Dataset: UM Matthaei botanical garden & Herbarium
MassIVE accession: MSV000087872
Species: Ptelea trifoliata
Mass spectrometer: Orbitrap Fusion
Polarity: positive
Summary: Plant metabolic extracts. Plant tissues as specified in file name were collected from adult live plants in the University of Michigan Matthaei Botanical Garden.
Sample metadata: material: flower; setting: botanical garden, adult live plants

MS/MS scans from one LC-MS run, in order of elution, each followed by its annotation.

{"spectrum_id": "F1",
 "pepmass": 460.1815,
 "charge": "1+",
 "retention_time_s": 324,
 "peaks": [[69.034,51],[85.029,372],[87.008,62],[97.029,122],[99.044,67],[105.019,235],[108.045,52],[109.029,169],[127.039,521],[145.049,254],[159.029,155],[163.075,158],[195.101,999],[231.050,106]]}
Ion C20H30NO11+, likely [M+NH4]+ of C20H26O11; structure open. (p = 0.99).
Structure candidates for C20H26O11 [M+NH4]+, most likely first: C=CCc1cc(OC)c(OC2OC(COC(=O)CC(=O)O)C(O)C(O)C2O)c(OC)c1 (in silico): 0.11; not listed: 0.89
Fragment ions: m/z 69.034 C4H5O+; m/z 85.029 C4H5O2+; m/z 87.008 C3H3O3+; m/z 97.029 C5H5O2+; m/z 99.044 C5H7O2+; m/z 105.019 C3H5O4+; m/z 109.029 C6H5O2+; m/z 127.039 C6H7O3+; m/z 145.049 C6H9O4+; m/z 159.029 C6H7O5+; m/z 163.075 C10H11O2+; m/z 195.101 C11H15O3+; m/z 231.050 C9H11O7+

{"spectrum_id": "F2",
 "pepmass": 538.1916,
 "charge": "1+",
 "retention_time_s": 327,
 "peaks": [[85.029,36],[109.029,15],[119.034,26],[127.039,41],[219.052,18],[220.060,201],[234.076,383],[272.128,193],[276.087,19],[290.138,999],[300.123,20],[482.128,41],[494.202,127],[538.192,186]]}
Ion C25H32NO12+, likely [M+H]+ of C25H31NO12; structure open. Class: Quinolines and derivatives. (p = 0.95).
Fragment ions: m/z 127.039 C6H7O3+; m/z 220.060 C11H10NO4+; m/z 234.076 C12H12NO4+; m/z 272.128 C16H18NO3+; m/z 290.138 C16H20NO4+; m/z 482.128 C21H24NO12+ (C4H8 lost); m/z 494.202 C24H32NO10+ (CO2 lost); m/z 538.192 C25H32NO12+ (precursor)

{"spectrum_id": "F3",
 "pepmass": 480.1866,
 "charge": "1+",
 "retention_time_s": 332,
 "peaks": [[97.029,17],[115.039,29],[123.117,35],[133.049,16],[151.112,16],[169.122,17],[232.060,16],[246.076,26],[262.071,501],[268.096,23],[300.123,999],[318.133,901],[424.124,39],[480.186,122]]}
Best ion formula, uncertain: C23H30NO10+. (p = 0.86).
Fragment ions: m/z 262.071 C13H12NO5+; m/z 300.123 C17H18NO4+; m/z 318.133 C17H20NO5+; m/z 480.186 C23H30NO10+ (precursor)

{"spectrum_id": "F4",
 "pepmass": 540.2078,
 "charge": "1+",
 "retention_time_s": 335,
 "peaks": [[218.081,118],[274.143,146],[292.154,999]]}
The ion is C25H34NO12+. (p = 0.97).
Fragment ions: m/z 218.081 C12H12NO3+; m/z 274.143 C16H20NO3+; m/z 292.154 C16H22NO4+

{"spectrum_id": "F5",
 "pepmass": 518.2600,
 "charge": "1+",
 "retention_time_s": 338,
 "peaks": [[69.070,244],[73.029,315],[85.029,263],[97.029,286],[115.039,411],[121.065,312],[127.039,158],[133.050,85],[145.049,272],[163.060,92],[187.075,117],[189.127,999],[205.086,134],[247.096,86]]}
Ion C24H40NO11+, likely [M+NH4]+ of C24H36O11; structure open. (p = 0.98).
Fragment ions: m/z 69.070 C5H9+; m/z 73.029 C3H5O2+; m/z 85.029 C4H5O2+; m/z 97.029 C5H5O2+; m/z 115.039 C5H7O3+; m/z 121.065 C8H9O+; m/z 127.039 C6H7O3+; m/z 133.050 C5H9O4+; m/z 145.049 C6H9O4+; m/z 163.060 C6H11O5+; m/z 187.075 C12H11O2+; m/z 189.127 C13H17O+; m/z 205.086 C12H13O3+; m/z 247.096 C14H15O4+

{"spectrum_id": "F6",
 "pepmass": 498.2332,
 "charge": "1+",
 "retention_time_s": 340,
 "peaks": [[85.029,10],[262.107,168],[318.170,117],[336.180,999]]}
The ion is C24H36NO10+. (p = 1.00).
Fragment ions: m/z 262.107 C14H16NO4+; m/z 318.170 C18H24NO4+; m/z 336.180 C18H26NO5+

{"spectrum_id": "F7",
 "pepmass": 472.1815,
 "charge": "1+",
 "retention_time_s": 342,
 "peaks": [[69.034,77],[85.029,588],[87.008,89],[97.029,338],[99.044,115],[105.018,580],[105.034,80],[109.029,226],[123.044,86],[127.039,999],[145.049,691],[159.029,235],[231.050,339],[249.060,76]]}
Ion C21H30NO11+, likely [M+NH4]+ of C21H26O11; structure open. (p = 0.99).
Fragment ions: m/z 69.034 C4H5O+; m/z 85.029 C4H5O2+; m/z 87.008 C3H3O3+; m/z 97.029 C5H5O2+; m/z 99.044 C5H7O2+; m/z 105.018 C3H5O4+; m/z 105.034 C7H5O+; m/z 109.029 C6H5O2+; m/z 123.044 C7H7O2+; m/z 127.039 C6H7O3+; m/z 145.049 C6H9O4+; m/z 159.029 C6H7O5+; m/z 231.050 C9H11O7+; m/z 249.060 C9H13O8+

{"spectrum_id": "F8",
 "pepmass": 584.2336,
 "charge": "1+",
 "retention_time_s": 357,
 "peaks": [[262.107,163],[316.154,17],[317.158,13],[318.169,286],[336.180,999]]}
Ion C27H38NO13+, likely [M+H]+ of C27H37NO13; structure open. Class: Quinolines and derivatives. (p = 0.95).
Structure candidates for C27H37NO13 [M+H]+, most likely first: COc1ccc2c(OC)c(CC(OC3OC(COC(=O)CC(=O)O)C(O)C(O)C3O)C(C)C)c(=O)n(C)c2c1OC (in silico): 0.15; not listed: 0.85
Fragment ions: m/z 262.107 C14H16NO4+; m/z 318.169 C18H24NO4+; m/z 336.180 C18H26NO5+

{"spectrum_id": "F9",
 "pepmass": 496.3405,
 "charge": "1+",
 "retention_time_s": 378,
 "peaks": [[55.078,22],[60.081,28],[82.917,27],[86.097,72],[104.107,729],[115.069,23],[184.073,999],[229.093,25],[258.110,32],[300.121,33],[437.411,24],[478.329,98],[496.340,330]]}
[M+H]+ of LPC 16:0, C24H50NO7P (rule-based lipid annotation).
Fragment ions: m/z 86.097 C5H12N+; m/z 104.107 C5H14NO+; m/z 184.073 C5H15NO4P+; m/z 478.329 C24H49NO6P+ (H2O lost); m/z 496.340 C24H51NO7P+ (precursor)

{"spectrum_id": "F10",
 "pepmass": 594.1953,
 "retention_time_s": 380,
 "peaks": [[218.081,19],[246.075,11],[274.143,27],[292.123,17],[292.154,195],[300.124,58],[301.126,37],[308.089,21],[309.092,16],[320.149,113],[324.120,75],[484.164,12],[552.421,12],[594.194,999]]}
No annotation.

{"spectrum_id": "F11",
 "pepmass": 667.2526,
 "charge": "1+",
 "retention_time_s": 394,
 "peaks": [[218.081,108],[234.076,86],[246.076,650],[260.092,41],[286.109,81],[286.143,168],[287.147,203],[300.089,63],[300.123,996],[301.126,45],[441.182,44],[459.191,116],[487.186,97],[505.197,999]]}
No confident match or formula.

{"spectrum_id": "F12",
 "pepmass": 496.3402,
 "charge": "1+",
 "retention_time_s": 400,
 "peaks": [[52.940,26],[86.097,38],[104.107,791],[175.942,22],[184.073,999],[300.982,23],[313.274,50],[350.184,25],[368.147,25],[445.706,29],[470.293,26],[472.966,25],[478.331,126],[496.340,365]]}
Lipid: LPC 16:0 (C24H50NO7P, [M+H]+). Branching and the place of the chain on the backbone are not determined.
Fragment ions: m/z 104.107 C5H14NO+; m/z 184.073 C5H15NO4P+; m/z 313.274 C19H37O3+; m/z 478.331 C24H49NO6P+ (H2O lost); m/z 496.340 C24H51NO7P+ (precursor)
